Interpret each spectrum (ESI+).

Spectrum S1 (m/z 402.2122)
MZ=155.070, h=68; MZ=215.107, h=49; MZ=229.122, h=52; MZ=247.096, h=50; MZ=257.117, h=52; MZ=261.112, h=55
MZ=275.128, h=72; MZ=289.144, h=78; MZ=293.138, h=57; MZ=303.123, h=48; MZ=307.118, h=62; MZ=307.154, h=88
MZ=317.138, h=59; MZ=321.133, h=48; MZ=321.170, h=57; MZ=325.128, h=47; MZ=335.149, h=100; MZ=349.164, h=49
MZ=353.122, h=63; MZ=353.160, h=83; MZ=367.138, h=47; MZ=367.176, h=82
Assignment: C19H32NO8+; most likely C19H28O8 as [M+NH4]+. No structure assigned. Elutes at 425 s.
Peak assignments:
  367.176 C19H27O7+
  353.160 C18H25O7+
  349.164 C19H25O6+
  335.149 C18H23O6+
  325.128 C16H21O7+
  321.170 C18H25O5+
  321.133 C17H21O6+
  317.138 C18H21O5+
  307.154 C17H23O5+
  307.118 C16H19O6+
  303.123 C17H19O5+
  293.138 C16H21O5+
  289.144 C17H21O4+
  275.128 C16H19O4+
  257.117 C16H17O3+
  215.107 C14H15O2+
  155.070 C8H11O3+

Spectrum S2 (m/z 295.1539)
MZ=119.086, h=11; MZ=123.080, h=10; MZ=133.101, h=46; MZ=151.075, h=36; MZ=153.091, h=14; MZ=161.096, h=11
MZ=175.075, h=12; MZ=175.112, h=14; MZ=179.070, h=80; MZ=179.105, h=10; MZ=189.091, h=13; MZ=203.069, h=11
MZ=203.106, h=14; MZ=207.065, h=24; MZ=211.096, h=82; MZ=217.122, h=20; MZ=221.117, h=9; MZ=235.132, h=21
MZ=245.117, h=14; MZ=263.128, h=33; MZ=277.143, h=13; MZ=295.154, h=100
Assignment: C16H23O5+; most likely C16H22O5 as [M+H]+. No structure assigned. Elutes at 426 s.
Peak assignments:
  295.154 C16H23O5+ (precursor)
  277.143 C16H21O4+
  263.128 C15H19O4+
  245.117 C15H17O3+
  235.132 C14H19O3+
  221.117 C13H17O3+
  217.122 C14H17O2+
  211.096 C11H15O4+
  207.065 C11H11O4+
  203.106 C13H15O2+
  189.091 C12H13O2+
  179.070 C10H11O3+
  175.112 C12H15O+
  175.075 C11H11O2+
  161.096 C11H13O+
  153.091 C9H13O2+
  151.075 C9H11O2+
  133.101 C10H13+
  123.080 C8H11O+
  119.086 C9H11+

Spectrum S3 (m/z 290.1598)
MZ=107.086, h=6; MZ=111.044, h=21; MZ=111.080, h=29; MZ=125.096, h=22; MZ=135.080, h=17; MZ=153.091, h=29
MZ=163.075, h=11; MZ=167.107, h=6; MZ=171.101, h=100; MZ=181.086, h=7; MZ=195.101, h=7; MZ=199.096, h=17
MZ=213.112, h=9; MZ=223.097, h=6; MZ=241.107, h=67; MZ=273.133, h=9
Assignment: Composition C13H24NO6+; not identified further. Elutes at 430 s.
Peak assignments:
  273.133 C13H21O6+
  241.107 C12H17O5+
  223.097 C12H15O4+
  213.112 C11H17O4+
  199.096 C10H15O4+
  195.101 C11H15O3+
  181.086 C10H13O3+
  171.101 C9H15O3+
  167.107 C10H15O2+
  163.075 C10H11O2+
  153.091 C9H13O2+
  135.080 C9H11O+
  125.096 C8H13O+
  111.080 C7H11O+
  111.044 C6H7O2+
  107.086 C8H11+

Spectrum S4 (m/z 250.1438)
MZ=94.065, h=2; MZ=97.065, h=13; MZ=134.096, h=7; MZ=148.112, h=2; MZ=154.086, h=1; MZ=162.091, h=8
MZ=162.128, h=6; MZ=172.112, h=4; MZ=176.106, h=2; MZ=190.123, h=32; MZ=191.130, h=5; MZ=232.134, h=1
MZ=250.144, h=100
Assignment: Composition C14H20NO3+; not identified further. Elutes at 430 s.
Peak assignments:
  250.144 C14H20NO3+ (precursor)
  232.134 C14H18NO2+
  191.130 C12H17NO+•
  190.123 C12H16NO+
  176.106 C11H14NO+
  172.112 C12H14N+
  162.128 C11H16N+
  162.091 C10H12NO+
  148.112 C10H14N+
  134.096 C9H12N+
  97.065 C6H9O+
  94.065 C6H8N+

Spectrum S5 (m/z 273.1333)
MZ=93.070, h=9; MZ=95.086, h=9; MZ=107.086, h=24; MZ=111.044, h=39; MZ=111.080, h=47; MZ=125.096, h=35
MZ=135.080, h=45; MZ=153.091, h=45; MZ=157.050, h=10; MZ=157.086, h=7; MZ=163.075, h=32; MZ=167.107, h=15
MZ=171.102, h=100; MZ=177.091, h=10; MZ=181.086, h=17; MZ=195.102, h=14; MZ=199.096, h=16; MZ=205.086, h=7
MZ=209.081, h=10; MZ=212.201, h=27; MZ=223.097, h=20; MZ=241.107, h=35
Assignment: C13H21O6+; most likely C13H20O6 as [M+H]+. No structure assigned. Elutes at 431 s.
Peak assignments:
  241.107 C12H17O5+
  223.097 C12H15O4+
  209.081 C11H13O4+
  205.086 C12H13O3+
  199.096 C10H15O4+
  195.102 C11H15O3+
  181.086 C10H13O3+
  177.091 C11H13O2+
  171.102 C9H15O3+
  167.107 C10H15O2+
  163.075 C10H11O2+
  157.086 C8H13O3+
  157.050 C7H9O4+
  153.091 C9H13O2+
  135.080 C9H11O+
  125.096 C8H13O+
  111.080 C7H11O+
  111.044 C6H7O2+
  107.086 C8H11+
  95.086 C7H11+
  93.070 C7H9+

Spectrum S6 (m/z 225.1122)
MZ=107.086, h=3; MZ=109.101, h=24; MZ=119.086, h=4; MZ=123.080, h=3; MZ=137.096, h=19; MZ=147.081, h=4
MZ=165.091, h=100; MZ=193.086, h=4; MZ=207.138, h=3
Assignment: Composition C12H17O4+; not identified further. Elutes at 431 s.
Peak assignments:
  193.086 C11H13O3+
  165.091 C10H13O2+
  137.096 C9H13O+
  119.086 C9H11+
  109.101 C8H13+

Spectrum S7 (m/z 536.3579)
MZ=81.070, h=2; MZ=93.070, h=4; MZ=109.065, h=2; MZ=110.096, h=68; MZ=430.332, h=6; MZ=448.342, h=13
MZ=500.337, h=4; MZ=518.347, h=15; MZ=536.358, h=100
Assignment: Composition C30H50NO7+; not identified further. Elutes at 433 s.
Peak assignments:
  536.358 C30H50NO7+ (precursor)
  518.347 C30H48NO6+
  500.337 C30H46NO5+
  448.342 C27H46NO4+
  430.332 C27H44NO3+
  110.096 C7H12N+
  93.070 C7H9+

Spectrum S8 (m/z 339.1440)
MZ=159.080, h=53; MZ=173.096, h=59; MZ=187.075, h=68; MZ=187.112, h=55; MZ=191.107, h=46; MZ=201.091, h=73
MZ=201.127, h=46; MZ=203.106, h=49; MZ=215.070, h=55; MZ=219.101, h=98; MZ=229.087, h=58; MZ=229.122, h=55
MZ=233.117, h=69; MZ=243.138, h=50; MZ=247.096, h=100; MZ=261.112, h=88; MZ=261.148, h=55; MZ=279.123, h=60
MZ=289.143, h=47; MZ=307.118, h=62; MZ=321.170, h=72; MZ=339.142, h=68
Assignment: C17H23O7+; most likely C17H22O7 as [M+H]+. No structure assigned. Elutes at 433 s.
Peak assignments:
  339.142 C17H23O7+ (precursor)
  307.118 C16H19O6+
  279.123 C15H19O5+
  261.148 C16H21O3+
  261.112 C15H17O4+
  247.096 C14H15O4+
  243.138 C16H19O2+
  233.117 C14H17O3+
  229.122 C15H17O2+
  229.087 C14H13O3+
  219.101 C13H15O3+
  203.106 C13H15O2+
  201.127 C14H17O+
  201.091 C13H13O2+
  191.107 C12H15O2+
  187.112 C13H15O+
  187.075 C12H11O2+
  173.096 C12H13O+
  159.080 C11H11O+

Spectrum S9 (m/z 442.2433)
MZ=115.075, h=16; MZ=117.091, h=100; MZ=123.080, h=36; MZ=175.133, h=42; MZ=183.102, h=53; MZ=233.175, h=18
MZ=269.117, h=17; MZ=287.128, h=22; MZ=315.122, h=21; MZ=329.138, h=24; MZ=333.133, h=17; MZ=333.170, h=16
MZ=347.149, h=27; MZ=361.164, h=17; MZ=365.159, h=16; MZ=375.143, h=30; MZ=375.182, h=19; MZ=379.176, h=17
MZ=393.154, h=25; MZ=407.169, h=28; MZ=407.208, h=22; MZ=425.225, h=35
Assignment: C22H36NO8+; most likely C22H32O8 as [M+NH4]+. No structure assigned. Elutes at 434 s.
Peak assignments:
  407.208 C22H31O7+
  379.176 C20H27O7+
  365.159 C19H25O7+
  361.164 C20H25O6+
  347.149 C19H23O6+
  333.170 C19H25O5+
  329.138 C19H21O5+
  233.175 C12H25O4+
  183.102 C10H15O3+
  175.133 C9H19O3+
  123.080 C8H11O+
  117.091 C6H13O2+
  115.075 C6H11O2+

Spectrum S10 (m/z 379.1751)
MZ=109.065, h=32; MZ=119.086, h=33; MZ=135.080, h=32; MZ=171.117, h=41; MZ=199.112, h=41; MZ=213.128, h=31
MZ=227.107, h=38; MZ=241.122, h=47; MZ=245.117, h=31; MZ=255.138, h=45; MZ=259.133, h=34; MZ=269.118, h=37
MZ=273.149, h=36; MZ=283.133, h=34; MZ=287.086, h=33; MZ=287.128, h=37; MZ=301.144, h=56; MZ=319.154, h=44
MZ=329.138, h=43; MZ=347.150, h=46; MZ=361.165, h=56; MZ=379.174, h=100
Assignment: Composition C20H27O7+; not identified further. Elutes at 438 s.
Peak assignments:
  379.174 C20H27O7+ (precursor)
  361.165 C20H25O6+
  329.138 C19H21O5+
  319.154 C18H23O5+
  301.144 C18H21O4+
  287.128 C17H19O4+
  283.133 C18H19O3+
  273.149 C17H21O3+
  269.118 C17H17O3+
  259.133 C16H19O3+
  255.138 C17H19O2+
  245.117 C15H17O3+
  241.122 C16H17O2+
  227.107 C15H15O2+
  213.128 C15H17O+
  199.112 C14H15O+
  171.117 C13H15+
  135.080 C9H11O+
  119.086 C9H11+
  109.065 C7H9O+

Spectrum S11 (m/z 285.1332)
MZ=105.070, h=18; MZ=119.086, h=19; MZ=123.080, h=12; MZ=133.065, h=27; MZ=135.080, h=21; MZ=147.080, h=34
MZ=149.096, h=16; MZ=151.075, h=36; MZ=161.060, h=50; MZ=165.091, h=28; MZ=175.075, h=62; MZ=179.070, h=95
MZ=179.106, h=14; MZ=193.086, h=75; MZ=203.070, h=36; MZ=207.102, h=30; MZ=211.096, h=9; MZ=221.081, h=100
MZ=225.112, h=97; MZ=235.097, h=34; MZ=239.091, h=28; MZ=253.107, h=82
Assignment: C14H21O6+; most likely C14H20O6 as [M+H]+. No structure assigned. Elutes at 439 s.
Peak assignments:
  253.107 C13H17O5+
  239.091 C12H15O5+
  235.097 C13H15O4+
  225.112 C12H17O4+
  221.081 C12H13O4+
  211.096 C11H15O4+
  207.102 C12H15O3+
  203.070 C12H11O3+
  193.086 C11H13O3+
  179.070 C10H11O3+
  175.075 C11H11O2+
  165.091 C10H13O2+
  151.075 C9H11O2+
  149.096 C10H13O+
  147.080 C10H11O+
  135.080 C9H11O+
  133.065 C9H9O+
  123.080 C8H11O+
  119.086 C9H11+
  105.070 C8H9+

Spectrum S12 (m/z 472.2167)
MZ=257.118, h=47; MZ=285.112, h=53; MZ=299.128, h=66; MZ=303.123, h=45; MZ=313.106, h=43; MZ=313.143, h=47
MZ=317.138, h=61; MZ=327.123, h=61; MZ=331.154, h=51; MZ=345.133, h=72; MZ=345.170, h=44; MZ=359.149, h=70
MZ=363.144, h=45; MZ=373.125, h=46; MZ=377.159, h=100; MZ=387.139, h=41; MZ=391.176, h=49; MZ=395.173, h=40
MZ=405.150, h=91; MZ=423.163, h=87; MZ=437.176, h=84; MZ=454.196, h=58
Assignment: Composition C22H34NO10+; not identified further. Elutes at 440 s.
Peak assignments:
  391.176 C21H27O7+
  377.159 C20H25O7+
  363.144 C19H23O7+
  359.149 C20H23O6+
  345.170 C20H25O5+
  345.133 C19H21O6+
  331.154 C19H23O5+
  327.123 C19H19O5+
  313.143 C19H21O4+
  257.118 C16H17O3+

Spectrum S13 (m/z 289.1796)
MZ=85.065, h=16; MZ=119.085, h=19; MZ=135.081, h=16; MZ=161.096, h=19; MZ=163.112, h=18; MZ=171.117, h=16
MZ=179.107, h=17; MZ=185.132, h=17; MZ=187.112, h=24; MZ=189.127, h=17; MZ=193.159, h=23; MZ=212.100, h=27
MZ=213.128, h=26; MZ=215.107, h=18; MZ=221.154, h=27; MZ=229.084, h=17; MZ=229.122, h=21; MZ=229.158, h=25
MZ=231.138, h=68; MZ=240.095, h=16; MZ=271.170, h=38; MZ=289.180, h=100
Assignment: Composition C18H25O3+; not identified further. Elutes at 442 s.
Peak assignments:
  289.180 C18H25O3+ (precursor)
  271.170 C18H23O2+
  231.138 C15H19O2+
  229.122 C15H17O2+
  221.154 C14H21O2+
  215.107 C14H15O2+
  213.128 C15H17O+
  193.159 C13H21O+
  189.127 C13H17O+
  187.112 C13H15O+
  185.132 C14H17+
  179.107 C11H15O2+
  171.117 C13H15+
  163.112 C11H15O+
  161.096 C11H13O+
  135.081 C9H11O+
  119.085 C9H11+
  85.065 C5H9O+

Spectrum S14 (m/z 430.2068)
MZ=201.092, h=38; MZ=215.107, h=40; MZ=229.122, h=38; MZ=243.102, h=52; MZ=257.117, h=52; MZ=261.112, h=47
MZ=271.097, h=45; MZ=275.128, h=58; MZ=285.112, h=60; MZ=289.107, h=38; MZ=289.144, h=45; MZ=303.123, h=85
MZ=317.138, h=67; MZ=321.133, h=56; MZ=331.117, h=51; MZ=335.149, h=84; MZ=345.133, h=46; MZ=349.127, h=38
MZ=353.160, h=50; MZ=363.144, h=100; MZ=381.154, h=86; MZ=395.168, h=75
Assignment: C20H32NO9+; most likely C20H28O9 as [M+NH4]+. No structure assigned. Elutes at 442 s.
Peak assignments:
  381.154 C19H25O8+
  363.144 C19H23O7+
  353.160 C18H25O7+
  349.127 C18H21O7+
  345.133 C19H21O6+
  335.149 C18H23O6+
  331.117 C18H19O6+
  321.133 C17H21O6+
  317.138 C18H21O5+
  303.123 C17H19O5+
  289.144 C17H21O4+
  285.112 C17H17O4+
  229.122 C15H17O2+
  215.107 C14H15O2+
  201.092 C13H13O2+

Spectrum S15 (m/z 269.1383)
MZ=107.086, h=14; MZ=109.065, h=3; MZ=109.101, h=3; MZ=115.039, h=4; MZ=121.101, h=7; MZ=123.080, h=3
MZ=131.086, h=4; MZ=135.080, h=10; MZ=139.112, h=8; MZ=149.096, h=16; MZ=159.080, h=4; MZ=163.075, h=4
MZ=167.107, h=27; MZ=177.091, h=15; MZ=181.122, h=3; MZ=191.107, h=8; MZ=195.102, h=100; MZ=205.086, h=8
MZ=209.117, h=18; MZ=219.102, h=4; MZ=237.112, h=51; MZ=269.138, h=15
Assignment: Level 3: related to the [M+H]+ ion of Methyl jasmonate, CCC=CCC1C(=O)CCC1CC(=O)OC, with +CO2 (+43.9898 Da). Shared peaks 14, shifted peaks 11. Formula C14H20O5, [M+H]+. The formula is firmer than the structure. Elutes at 443 s.
Peak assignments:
  269.138 C14H21O5+ (precursor)
  237.112 C13H17O4+
  219.102 C13H15O3+
  209.117 C12H17O3+
  195.102 C11H15O3+
  191.107 C12H15O2+
  177.091 C11H13O2+
  167.107 C10H15O2+
  163.075 C10H11O2+
  149.096 C10H13O+
  131.086 C10H11+
  123.080 C8H11O+
  121.101 C9H13+
  109.101 C8H13+
  109.065 C7H9O+
  107.086 C8H11+

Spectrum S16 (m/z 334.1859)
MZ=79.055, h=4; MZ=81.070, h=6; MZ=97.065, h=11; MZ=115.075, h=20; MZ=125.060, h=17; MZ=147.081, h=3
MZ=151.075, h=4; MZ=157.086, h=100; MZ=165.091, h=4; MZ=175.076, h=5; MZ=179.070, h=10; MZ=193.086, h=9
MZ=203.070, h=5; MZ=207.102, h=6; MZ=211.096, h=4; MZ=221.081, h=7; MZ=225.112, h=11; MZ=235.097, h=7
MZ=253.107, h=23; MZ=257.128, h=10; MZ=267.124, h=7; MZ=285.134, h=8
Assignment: C15H28NO7+; most likely C15H24O7 as [M+NH4]+. No structure assigned. Elutes at 444 s.
Peak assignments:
  285.134 C14H21O6+
  267.124 C14H19O5+
  253.107 C13H17O5+
  235.097 C13H15O4+
  225.112 C12H17O4+
  221.081 C12H13O4+
  207.102 C12H15O3+
  203.070 C12H11O3+
  179.070 C10H11O3+
  175.076 C11H11O2+
  157.086 C8H13O3+
  151.075 C9H11O2+
  125.060 C7H9O2+
  115.075 C6H11O2+
  97.065 C6H9O+
  81.070 C6H9+
  79.055 C6H7+

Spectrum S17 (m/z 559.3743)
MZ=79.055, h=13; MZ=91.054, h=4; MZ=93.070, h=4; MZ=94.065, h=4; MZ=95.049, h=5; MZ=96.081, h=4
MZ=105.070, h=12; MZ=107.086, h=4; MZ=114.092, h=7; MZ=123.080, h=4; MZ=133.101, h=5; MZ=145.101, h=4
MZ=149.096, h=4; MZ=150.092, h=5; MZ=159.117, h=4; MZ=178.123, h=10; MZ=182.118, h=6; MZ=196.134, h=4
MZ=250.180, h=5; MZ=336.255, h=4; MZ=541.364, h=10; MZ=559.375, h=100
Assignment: Composition C32H51N2O6+; not identified further. Elutes at 446 s.
Peak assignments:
  559.375 C32H51N2O6+ (precursor)
  541.364 C32H49N2O5+
  250.180 C15H24NO2+
  196.134 C11H18NO2+
  182.118 C10H16NO2+
  178.123 C11H16NO+
  159.117 C12H15+
  150.092 C9H12NO+
  149.096 C10H13O+
  145.101 C11H13+
  133.101 C10H13+
  123.080 C8H11O+
  114.092 C6H12NO+
  107.086 C8H11+
  105.070 C8H9+
  96.081 C6H10N+
  95.049 C6H7O+
  94.065 C6H8N+
  93.070 C7H9+
  91.054 C7H7+
  79.055 C6H7+

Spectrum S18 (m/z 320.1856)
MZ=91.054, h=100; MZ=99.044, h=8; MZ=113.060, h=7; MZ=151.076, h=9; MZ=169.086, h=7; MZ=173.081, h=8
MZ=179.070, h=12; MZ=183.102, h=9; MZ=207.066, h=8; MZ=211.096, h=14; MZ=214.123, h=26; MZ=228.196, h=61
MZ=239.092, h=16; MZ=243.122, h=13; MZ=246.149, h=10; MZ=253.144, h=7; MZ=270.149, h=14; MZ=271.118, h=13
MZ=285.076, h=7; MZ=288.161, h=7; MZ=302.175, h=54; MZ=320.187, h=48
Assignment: Composition C18H26NO4+; not identified further. Elutes at 449 s.
Peak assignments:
  320.187 C18H26NO4+ (precursor)
  302.175 C18H24NO3+
  270.149 C17H20NO2+
  253.144 C14H21O4+
  246.149 C15H20NO2+
  214.123 C14H16NO+
  211.096 C11H15O4+
  207.066 C11H11O4+
  183.102 C10H15O3+
  179.070 C10H11O3+
  173.081 C8H13O4+
  169.086 C9H13O3+
  151.076 C9H11O2+
  113.060 C6H9O2+
  99.044 C5H7O2+
  91.054 C7H7+

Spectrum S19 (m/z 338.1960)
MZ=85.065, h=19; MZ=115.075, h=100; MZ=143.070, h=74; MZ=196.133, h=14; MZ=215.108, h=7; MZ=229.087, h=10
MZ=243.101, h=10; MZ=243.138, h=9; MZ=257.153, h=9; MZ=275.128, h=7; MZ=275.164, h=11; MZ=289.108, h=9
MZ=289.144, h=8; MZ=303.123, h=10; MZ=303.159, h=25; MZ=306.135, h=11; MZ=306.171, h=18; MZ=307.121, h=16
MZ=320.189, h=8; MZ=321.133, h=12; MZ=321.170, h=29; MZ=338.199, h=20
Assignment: Composition C18H28NO5+; not identified further. Elutes at 449 s.
Peak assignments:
  338.199 C18H28NO5+ (precursor)
  321.170 C18H25O5+
  306.171 C17H24NO4+
  303.159 C18H23O4+
  289.144 C17H21O4+
  275.164 C17H23O3+
  275.128 C16H19O4+
  257.153 C17H21O2+
  243.138 C16H19O2+
  243.101 C15H15O3+
  196.133 C11H18NO2+
  143.070 C7H11O3+
  115.075 C6H11O2+
  85.065 C5H9O+

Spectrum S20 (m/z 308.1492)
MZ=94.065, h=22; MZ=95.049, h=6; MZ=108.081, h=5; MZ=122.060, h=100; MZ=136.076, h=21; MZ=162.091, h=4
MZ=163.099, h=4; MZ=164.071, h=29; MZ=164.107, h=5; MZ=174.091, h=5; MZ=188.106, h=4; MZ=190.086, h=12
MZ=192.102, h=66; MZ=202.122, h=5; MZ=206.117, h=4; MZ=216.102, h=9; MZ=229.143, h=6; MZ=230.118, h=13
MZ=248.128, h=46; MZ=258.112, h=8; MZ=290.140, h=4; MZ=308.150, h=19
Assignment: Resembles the [M+H]+ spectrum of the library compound (COC(Cc1ccc(NC(C)=O)cc1)C(=O)O, m/z 238.1074); the precursor differs by +C4H6O. 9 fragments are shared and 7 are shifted. That gives C16H21NO5 ([M+H]+). The formula is firmer than the structure. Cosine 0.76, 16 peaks. Elutes at 449 s.
Peak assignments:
  308.150 C16H22NO5+ (precursor)
  258.112 C15H16NO3+
  248.128 C14H18NO3+
  230.118 C14H16NO2+
  216.102 C13H14NO2+
  206.117 C12H16NO2+
  202.122 C13H16NO+
  192.102 C11H14NO2+
  188.106 C12H14NO+
  164.107 C10H14NO+
  164.071 C9H10NO2+
  162.091 C10H12NO+
  136.076 C8H10NO+
  122.060 C7H8NO+
  95.049 C6H7O+
  94.065 C6H8N+

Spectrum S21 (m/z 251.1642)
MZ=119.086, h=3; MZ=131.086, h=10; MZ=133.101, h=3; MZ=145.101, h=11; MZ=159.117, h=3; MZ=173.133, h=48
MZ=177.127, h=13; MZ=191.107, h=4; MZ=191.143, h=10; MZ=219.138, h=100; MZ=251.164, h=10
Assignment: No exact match. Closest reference: Methyl jasmonate, CCC=CCC1C(=O)CCC1CC(=O)OC ([M+H]+ 225.1485), shifted by +26.0157 (+C2H2). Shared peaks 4, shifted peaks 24. Ion C15H23O3+, neutral C15H22O3. Suggests C2H2 more (two carbons and a double bond). Treat the relationship as a lead only. Elutes at 449 s.
Peak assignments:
  251.164 C15H23O3+ (precursor)
  219.138 C14H19O2+
  191.143 C13H19O+
  191.107 C12H15O2+
  177.127 C12H17O+
  173.133 C13H17+
  159.117 C12H15+
  145.101 C11H13+
  133.101 C10H13+
  131.086 C10H11+
  119.086 C9H11+

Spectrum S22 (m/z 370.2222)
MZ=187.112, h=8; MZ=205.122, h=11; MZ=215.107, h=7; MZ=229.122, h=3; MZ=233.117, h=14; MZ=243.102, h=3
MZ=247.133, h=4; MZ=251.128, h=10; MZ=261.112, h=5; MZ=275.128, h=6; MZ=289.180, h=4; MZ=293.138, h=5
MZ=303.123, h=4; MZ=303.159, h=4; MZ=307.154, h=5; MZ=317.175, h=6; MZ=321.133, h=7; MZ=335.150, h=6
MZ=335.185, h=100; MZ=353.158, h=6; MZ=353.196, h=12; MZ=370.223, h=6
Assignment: C19H32NO6+; most likely C19H28O6 as [M+NH4]+. No structure assigned. Elutes at 452 s.
Peak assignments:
  370.223 C19H32NO6+ (precursor)
  353.196 C19H29O6+
  335.185 C19H27O5+
  317.175 C19H25O4+
  307.154 C17H23O5+
  293.138 C16H21O5+
  289.180 C18H25O3+
  275.128 C16H19O4+
  251.128 C14H19O4+
  205.122 C13H17O2+
  187.112 C13H15O+

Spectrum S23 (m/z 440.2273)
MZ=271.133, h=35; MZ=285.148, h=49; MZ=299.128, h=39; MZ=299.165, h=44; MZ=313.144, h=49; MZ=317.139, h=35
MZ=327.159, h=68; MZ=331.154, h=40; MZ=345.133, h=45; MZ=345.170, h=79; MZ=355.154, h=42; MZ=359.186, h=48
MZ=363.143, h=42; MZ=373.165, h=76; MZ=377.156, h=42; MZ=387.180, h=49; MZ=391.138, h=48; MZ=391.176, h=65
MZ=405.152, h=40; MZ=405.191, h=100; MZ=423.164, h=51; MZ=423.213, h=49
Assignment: C22H34NO8+; most likely C22H30O8 as [M+NH4]+. No structure assigned. Elutes at 452 s.
Peak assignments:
  405.191 C22H29O7+
  391.176 C21H27O7+
  387.180 C22H27O6+
  373.165 C21H25O6+
  363.143 C19H23O7+
  359.186 C21H27O5+
  355.154 C21H23O5+
  345.170 C20H25O5+
  345.133 C19H21O6+
  331.154 C19H23O5+
  327.159 C20H23O4+
  313.144 C19H21O4+
  299.165 C19H23O3+

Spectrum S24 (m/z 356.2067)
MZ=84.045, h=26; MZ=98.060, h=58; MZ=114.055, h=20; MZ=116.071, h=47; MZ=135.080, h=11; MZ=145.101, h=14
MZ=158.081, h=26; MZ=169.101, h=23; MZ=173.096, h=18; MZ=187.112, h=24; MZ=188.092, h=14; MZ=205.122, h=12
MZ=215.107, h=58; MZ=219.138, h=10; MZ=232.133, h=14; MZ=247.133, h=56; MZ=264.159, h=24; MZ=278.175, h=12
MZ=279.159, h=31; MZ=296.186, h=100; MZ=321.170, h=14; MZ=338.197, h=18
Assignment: Composition C18H30NO6+; not identified further. Elutes at 453 s.
Peak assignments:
  338.197 C18H28NO5+
  321.170 C18H25O5+
  296.186 C16H26NO4+
  279.159 C16H23O4+
  278.175 C16H24NO3+
  264.159 C15H22NO3+
  247.133 C15H19O3+
  219.138 C14H19O2+
  205.122 C13H17O2+
  188.092 C8H14NO4+
  187.112 C13H15O+
  173.096 C12H13O+
  169.101 C13H13+
  158.081 C7H12NO3+
  145.101 C11H13+
  135.080 C9H11O+
  116.071 C5H10NO2+
  114.055 C5H8NO2+
  98.060 C5H8NO+
  84.045 C4H6NO+

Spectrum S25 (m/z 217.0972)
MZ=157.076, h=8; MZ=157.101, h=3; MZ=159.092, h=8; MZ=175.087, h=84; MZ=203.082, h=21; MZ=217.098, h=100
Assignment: Composition C12H13N2O2+; not identified further. Likely class: Diazanaphthalenes. Elutes at 457 s.
Peak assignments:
  217.098 C12H13N2O2+ (precursor)
  203.082 C11H11N2O2+
  175.087 C10H11N2O+
  159.092 C10H11N2+
  157.076 C10H9N2+

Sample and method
Instrument: Q Exactive
Run type: standard
Material: DOM standard
Project: Moorea2021 Diel PearlJam Recharge
Keywords: Coral reefs, DOM
